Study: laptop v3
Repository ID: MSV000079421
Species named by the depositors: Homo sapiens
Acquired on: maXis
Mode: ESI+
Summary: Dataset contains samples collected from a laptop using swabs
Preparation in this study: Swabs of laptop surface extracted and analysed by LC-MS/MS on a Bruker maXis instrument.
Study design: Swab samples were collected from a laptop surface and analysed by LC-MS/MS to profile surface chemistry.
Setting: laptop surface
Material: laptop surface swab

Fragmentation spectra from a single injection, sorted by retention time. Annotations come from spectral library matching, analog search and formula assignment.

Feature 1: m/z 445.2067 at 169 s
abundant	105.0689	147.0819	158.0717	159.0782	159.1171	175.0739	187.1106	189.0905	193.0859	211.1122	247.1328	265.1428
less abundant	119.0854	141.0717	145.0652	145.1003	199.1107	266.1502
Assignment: [M+H]+ of C21H32O10; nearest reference CC(C=CC1(O)C2(C)COC1(C)CC(OC1OC(CO)C(O)C(O)C1O)C2)=CC(=O)O, or a close isomer. Class: Lipids and lipid-like molecules / Prenol lipids.
Annotated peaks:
  m/z 105.0689 C8H9+
  m/z 119.0854 C9H11+
  m/z 145.0652 C10H9O+
  m/z 145.1003 C11H13+
  m/z 158.0717 C11H10O+•
  m/z 159.1171 C12H15+
  m/z 187.1106 C13H15O+
  m/z 189.0905 C12H13O2+
  m/z 193.0859 C11H13O3+
  m/z 199.1107 C14H15O+
  m/z 211.1122 C15H15O+
  m/z 247.1328 C15H19O3+ (loss of C6H14O7)
  m/z 265.1428 C15H21O4+ (loss of C6H12O6)
  m/z 266.1502 C15H22O4+•

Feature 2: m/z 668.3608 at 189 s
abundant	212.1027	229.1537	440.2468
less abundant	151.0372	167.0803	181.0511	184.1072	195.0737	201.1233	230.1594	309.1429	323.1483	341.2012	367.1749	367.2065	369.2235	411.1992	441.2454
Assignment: Ion C30H50N7O10+, likely [M+H]+ of C30H49N7O10; structure open. Likely class: Peptidomimetics.
Annotated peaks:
  m/z 167.0803 C6H9N5O+•
  m/z 184.1072 C8H14N3O2+
  m/z 201.1233 C9H17N2O3+
  m/z 212.1027 C9H14N3O3+
  m/z 229.1537 C11H21N2O3+

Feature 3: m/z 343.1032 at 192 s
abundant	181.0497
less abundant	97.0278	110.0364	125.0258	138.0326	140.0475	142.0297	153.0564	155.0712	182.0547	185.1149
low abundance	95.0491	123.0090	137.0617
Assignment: Composition C15H19O9+; not identified further.
Annotated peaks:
  m/z 95.0491 C6H7O+
  m/z 97.0278 C5H5O2+
  m/z 140.0475 C7H8O3+•
  m/z 155.0712 C8H11O3+ (loss of C7H8O6)
  m/z 181.0497 C9H9O4+ (loss of C6H10O5)

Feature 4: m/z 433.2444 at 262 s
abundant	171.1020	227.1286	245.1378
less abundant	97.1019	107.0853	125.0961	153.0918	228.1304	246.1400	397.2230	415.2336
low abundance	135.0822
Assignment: Tentative composition C21H37O9+.
Annotated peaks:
  m/z 97.1019 C7H13+
  m/z 107.0853 C8H11+
  m/z 125.0961 C8H13O+
  m/z 153.0918 C9H13O2+
  m/z 171.1020 C9H15O3+
  m/z 227.1286 C12H19O4+
  m/z 245.1378 C12H21O5+ (loss of C9H16O4)
  m/z 397.2230 C21H33O7+ (loss of 2 H2O)
  m/z 415.2336 C21H35O8+ (loss of H2O)

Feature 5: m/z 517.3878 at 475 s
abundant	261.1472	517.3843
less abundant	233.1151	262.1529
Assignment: Ion C30H54NaO5+, likely [M+Na]+ of C30H54O5; structure open.
Annotated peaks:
  m/z 233.1151 C12H18NaO3+

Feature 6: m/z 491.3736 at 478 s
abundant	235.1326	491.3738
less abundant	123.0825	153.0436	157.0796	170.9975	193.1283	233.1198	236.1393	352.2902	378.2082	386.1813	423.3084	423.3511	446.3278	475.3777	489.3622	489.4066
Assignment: Composition C30H51O5+; not identified further.
Annotated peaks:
  m/z 235.1326 C14H19O3+
  m/z 236.1393 C14H20O3+•
  m/z 423.3084 C25H43O5+ (loss of C5H8)
  m/z 491.3738 C30H51O5+ precursor

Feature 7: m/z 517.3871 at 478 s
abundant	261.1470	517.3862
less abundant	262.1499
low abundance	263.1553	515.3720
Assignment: Ion C30H54NaO5+, likely [M+Na]+ of C30H54O5; structure open.

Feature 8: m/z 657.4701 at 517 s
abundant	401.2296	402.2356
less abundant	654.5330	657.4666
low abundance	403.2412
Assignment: Ion C38H66NaO7+, likely [M+Na]+ of C38H66O7; structure open.
Annotated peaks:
  m/z 401.2296 C22H34NaO5+
  m/z 657.4666 C38H66NaO7+ precursor
